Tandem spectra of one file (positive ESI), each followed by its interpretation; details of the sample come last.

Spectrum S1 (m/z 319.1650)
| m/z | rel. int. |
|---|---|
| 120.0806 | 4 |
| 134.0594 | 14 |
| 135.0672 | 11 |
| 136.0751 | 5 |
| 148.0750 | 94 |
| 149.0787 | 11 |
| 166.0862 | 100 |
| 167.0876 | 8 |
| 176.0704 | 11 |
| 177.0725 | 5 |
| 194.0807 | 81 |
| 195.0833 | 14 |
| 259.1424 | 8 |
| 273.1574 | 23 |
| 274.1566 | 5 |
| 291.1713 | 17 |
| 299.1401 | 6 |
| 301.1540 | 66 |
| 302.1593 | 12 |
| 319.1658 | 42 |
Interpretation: Likely formula C17H22N2O4 ([M+H]+, ion C17H23N2O4+). (p = 0.95). Eluted at 3.2 min.

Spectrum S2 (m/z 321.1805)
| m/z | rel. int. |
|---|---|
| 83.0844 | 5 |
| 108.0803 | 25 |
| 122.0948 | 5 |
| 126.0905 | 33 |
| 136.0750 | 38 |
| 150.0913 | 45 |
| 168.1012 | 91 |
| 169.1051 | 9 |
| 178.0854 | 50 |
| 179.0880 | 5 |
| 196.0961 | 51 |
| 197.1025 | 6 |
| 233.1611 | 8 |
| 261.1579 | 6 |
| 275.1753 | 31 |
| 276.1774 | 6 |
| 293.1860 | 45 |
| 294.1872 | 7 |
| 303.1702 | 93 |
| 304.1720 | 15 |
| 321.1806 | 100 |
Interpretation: Likely formula C17H24N2O4 ([M+H]+, ion C17H25N2O4+). (p = 0.90). Eluted at 3.3 min.

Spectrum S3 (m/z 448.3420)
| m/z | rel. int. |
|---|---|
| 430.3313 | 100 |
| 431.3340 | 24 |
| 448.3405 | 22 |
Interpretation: Ion formula C27H46NO4+; adduct and structure open. (p = 1.00). Eluted at 3.4 min.

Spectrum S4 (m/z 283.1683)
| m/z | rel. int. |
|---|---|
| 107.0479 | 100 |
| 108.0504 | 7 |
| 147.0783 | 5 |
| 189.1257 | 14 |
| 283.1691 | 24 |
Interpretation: Ion formula C19H23O2+; adduct and structure open. (p = 1.00). Eluted at 4.2 min.
Chance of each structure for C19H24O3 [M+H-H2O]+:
- Centrolobol, Oc1ccc(CCCCC(O)CCc2ccc(O)cc2)cc1 0.10
- other 0.90

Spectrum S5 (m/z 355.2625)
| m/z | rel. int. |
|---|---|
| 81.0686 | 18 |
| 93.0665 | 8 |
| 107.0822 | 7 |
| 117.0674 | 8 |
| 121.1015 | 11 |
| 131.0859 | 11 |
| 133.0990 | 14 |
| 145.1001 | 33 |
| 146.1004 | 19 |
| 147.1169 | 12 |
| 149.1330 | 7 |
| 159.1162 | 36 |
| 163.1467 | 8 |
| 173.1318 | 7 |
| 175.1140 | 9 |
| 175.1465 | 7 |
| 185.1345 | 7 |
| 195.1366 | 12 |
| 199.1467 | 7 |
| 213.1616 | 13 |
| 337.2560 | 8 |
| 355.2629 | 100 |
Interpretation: Ion formula C24H35O2+; adduct and structure open. Likely class: Steroids and steroid derivatives. (p = 0.99). Eluted at 4.2 min.

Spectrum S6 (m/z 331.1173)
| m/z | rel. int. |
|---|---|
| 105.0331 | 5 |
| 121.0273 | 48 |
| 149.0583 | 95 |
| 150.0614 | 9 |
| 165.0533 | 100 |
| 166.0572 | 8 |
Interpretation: Likely formula C18H18O6 ([M+H]+, ion C18H19O6+). (p = 0.96). Eluted at 4.5 min.
Chance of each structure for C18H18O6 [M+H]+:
- O=C(OCCOCCOC(=O)c1ccc(O)cc1)c1ccccc1 (in silico) 0.15
- O=C(OCCOCCOC(=O)c1ccccc1O)c1ccccc1 (in silico) 0.03
- other 0.82

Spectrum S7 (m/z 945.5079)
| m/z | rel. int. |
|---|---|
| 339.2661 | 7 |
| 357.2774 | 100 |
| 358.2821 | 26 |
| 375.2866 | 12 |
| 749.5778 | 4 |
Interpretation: Ion formula C48H81O14S2+; adduct and structure open. (p = 0.99). Eluted at 4.5 min.
Chance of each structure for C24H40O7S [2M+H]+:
- Ursodeoxycholic acid 3-sulfate, CC(CCC(=O)O)C1CCC2C3C(O)CC4CC(OS(=O)(=O)O)CCC4(C)C3CCC12C 0.13
- CC(CCC(=O)O)C1CCC2C3CCC4CC(OS(=O)(=O)O)CCC4(C)C3CC(O)C12C 0.12
- deoxycholic acid 12-sulfate, CC(CCC(=O)O)C1CCC2C3CCC4CC(O)CCC4(C)C3CC(OS(=O)(=O)O)C12C 0.06
- Chenodeoxycholic acid sulfate, CC(CCC(=O)O)C1CCC2C3C(OS(=O)(=O)O)CC4CC(O)CCC4(C)C3CCC12C 0.04
- other 0.65

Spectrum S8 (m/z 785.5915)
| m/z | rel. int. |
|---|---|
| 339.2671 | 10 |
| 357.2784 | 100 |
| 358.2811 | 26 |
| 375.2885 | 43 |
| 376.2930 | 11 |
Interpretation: Ion formula C48H81O8+; adduct and structure open. (p = 1.00). Eluted at 4.9 min.

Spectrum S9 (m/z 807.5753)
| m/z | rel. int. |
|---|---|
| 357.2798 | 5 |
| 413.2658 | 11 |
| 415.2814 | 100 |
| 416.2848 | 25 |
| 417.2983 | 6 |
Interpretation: Ion formula C48H80NaO8+; adduct and structure open. Likely class: Steroids and steroid derivatives. (p = 1.00). Eluted at 4.9 min.

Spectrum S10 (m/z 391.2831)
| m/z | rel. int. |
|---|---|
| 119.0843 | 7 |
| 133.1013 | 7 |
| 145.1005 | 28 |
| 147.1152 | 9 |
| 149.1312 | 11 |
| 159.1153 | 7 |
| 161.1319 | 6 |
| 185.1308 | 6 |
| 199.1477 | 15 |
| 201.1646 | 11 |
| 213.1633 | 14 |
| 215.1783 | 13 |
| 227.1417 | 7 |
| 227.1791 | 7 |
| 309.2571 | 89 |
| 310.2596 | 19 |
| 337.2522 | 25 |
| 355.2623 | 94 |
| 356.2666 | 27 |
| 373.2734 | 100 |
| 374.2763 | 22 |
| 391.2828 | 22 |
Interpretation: [M+H]+ of 12-Ketolithocholic acid (C24H38O4); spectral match. CC(CCC(=O)O)C1CCC2C3CCC4CC(O)CCC4(C)C3CC(=O)C12C Regioisomers cannot be ruled out by MS2. Eluted at 4.9 min.

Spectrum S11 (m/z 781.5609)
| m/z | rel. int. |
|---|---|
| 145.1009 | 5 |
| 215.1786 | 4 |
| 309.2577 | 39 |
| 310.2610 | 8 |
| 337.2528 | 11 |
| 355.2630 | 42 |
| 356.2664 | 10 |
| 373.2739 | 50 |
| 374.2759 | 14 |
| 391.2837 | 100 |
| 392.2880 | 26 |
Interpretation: Ion formula C48H77O8+; adduct and structure open. (p = 1.00). Eluted at 5.0 min.

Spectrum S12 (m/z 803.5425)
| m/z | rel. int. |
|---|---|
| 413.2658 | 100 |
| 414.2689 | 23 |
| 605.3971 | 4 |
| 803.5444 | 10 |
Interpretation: Ion formula C48H76NaO8+; adduct and structure open. Likely class: Steroids and steroid derivatives. (p = 1.00). Eluted at 5.0 min.

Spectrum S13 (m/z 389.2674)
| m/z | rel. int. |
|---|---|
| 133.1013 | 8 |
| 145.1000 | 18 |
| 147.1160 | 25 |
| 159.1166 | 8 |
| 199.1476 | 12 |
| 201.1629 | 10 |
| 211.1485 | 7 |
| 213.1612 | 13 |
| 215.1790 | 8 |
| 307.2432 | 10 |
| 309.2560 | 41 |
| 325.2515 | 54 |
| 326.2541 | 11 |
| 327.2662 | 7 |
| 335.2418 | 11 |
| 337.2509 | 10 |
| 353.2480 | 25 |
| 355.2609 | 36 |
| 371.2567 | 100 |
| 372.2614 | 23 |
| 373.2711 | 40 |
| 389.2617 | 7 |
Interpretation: Ion formula C24H37O4+; adduct and structure open. Likely class: Steroids and steroid derivatives. (p = 1.00). Eluted at 5.0 min.

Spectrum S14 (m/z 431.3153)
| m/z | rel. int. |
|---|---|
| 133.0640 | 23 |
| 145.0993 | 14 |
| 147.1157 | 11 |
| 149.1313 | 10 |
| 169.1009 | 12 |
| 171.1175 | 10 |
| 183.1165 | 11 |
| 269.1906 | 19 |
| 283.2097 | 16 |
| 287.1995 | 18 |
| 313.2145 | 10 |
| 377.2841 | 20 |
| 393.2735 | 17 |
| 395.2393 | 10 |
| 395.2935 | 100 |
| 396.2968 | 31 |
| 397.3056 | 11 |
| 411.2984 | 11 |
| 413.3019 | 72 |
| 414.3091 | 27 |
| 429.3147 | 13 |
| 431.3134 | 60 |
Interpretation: Ion formula C27H43O4+; adduct and structure open. (p = 1.00). Eluted at 5.0 min.

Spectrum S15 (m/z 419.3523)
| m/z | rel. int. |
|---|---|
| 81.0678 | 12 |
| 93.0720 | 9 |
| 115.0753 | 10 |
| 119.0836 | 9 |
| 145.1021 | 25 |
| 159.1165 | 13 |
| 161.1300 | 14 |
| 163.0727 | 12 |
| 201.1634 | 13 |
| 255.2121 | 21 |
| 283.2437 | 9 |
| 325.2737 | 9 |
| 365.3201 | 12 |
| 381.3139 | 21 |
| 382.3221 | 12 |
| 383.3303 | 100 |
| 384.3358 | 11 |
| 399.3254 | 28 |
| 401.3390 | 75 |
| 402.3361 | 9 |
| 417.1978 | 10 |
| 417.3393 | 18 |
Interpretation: Ion formula C27H47O3+; adduct and structure open. Likely class: Steroids and steroid derivatives. (p = 0.97). Eluted at 5.2 min.
Chance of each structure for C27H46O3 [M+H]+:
- 16alpha,27-dihydroxycholesterol, CC(CO)CCCC(C)C1C(O)CC2C3CC=C4CC(O)CCC4(C)C3CCC21C 0.12
- 17alpha,20-dihydroxycholesterol, CC(C)CCCC(C)(O)C1(O)CCC2C3CC=C4CC(O)CCC4(C)C3CCC21C 0.06
- 24S,25-dihydroxycholesterol, CC(CCC(O)C(C)(C)O)C1CCC2C3CC=C4CC(O)CCC4(C)C3CCC12C 0.06
- 7alpha,12alpha-dihydroxy-5beta-cholestan-3-one, CC(C)CCCC(C)C1CCC2C3C(O)CC4CC(=O)CCC4(C)C3CC(O)C12C 0.03
- other 0.73

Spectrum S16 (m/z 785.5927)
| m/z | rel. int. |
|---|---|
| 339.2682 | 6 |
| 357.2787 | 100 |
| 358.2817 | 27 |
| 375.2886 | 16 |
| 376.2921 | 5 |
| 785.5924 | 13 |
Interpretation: Ion formula C48H81O8+; adduct and structure open. (p = 1.00). Eluted at 5.2 min.

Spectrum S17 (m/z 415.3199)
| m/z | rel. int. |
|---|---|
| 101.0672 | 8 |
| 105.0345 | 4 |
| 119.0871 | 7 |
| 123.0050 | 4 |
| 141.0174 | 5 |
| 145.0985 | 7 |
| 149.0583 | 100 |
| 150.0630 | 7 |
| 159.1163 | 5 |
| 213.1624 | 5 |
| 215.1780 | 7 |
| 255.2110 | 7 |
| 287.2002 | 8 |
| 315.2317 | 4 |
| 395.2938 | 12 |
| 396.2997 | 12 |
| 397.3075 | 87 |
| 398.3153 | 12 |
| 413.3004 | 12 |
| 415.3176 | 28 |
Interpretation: Ion formula C27H43O3+; adduct and structure open. (p = 1.00). Eluted at 5.3 min.

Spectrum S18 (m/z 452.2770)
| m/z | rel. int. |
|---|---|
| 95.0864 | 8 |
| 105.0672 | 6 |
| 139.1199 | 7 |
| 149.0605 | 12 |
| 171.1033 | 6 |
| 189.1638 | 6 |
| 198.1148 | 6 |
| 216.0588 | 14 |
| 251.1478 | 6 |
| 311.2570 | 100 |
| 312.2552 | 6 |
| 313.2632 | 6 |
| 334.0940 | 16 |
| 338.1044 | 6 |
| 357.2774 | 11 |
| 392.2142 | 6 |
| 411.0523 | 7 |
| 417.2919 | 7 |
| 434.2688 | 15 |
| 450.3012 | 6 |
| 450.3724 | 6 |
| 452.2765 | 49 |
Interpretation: Level 3: LPE 16:1 | C21H42NO7P | [M+H]+. Eluted at 5.4 min.

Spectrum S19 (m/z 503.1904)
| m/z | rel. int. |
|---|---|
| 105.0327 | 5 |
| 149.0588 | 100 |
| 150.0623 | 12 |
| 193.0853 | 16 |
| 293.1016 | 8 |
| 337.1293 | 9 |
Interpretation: Likely formula C26H30O10 ([M+H]+, ion C26H31O10+). (p = 0.99). Eluted at 5.4 min.
Chance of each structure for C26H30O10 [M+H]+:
- O=C(CCC(=O)OCCOCCOC(=O)c1ccccc1)OCCOCCOC(=O)c1ccccc1 (in silico) 0.22
- other 0.78

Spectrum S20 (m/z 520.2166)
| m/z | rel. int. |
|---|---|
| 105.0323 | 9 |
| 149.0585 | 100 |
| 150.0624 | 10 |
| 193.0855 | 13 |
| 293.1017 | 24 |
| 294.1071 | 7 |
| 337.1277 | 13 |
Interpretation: Likely formula C26H30O10 ([M+NH4]+, ion C26H34NO10+). Likely class: Benzene and substituted derivatives. (p = 0.95). Eluted at 5.4 min.
Chance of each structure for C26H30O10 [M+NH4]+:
- O=C(CCC(=O)OCCOCCOC(=O)c1ccccc1)OCCOCCOC(=O)c1ccccc1 (in silico) 0.23
- other 0.77

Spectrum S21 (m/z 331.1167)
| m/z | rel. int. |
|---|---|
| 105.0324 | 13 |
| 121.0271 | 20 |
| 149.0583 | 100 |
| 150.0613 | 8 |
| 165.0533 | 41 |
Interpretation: Likely formula C18H18O6 ([M+H]+, ion C18H19O6+). (p = 1.00). Eluted at 5.5 min.
Chance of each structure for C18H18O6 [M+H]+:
- O=C(OCCOCCOC(=O)c1ccc(O)cc1)c1ccccc1 (in silico) 0.17
- O=C(OCCOCCOC(=O)c1ccccc1O)c1ccccc1 (in silico) 0.06
- other 0.77

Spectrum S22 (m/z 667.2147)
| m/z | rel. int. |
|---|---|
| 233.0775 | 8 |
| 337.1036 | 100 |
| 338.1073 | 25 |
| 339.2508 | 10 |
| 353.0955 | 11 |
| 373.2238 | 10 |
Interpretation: Level 4: C23H44N2O16PS+. Eluted at 5.5 min.

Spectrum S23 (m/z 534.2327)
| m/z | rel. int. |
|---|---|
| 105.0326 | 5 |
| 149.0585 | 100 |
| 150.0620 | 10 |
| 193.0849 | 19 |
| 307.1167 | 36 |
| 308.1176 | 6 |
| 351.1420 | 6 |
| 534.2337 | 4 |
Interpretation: Likely formula C27H32O10 ([M+NH4]+, ion C27H36NO10+). Likely class: Benzene and substituted derivatives. (p = 0.98). Eluted at 5.7 min.
Chance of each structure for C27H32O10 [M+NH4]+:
- O=C(CCCC(=O)OCCOCCOC(=O)c1ccccc1)OCCOCCOC(=O)c1ccccc1 (in silico) 0.20
- other 0.80

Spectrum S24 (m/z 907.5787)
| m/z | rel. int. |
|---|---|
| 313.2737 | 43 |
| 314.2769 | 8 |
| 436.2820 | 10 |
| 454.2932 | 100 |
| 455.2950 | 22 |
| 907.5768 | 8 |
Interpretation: Ion formula C42H89N2O14P2+; adduct and structure open. (p = 1.00). Eluted at 5.7 min.

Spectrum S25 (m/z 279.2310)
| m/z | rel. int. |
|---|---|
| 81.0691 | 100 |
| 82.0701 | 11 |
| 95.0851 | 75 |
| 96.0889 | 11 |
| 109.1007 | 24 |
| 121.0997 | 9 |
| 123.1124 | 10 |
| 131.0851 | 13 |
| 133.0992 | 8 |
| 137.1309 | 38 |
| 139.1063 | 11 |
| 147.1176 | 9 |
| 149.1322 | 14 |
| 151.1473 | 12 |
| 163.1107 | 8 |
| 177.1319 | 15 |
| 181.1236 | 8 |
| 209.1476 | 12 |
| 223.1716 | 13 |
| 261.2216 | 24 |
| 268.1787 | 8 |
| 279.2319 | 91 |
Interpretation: Ion formula C18H31O2+; adduct and structure open. Likely class: Fatty Acyls. (p = 1.00). Eluted at 5.8 min.

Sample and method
Organism or sample type: Homo sapiens
Mass spectrometer: maXis
Material: feces
Project: Danone fermentation study
Tags: fecal, fermentation, fermented foods
MassIVE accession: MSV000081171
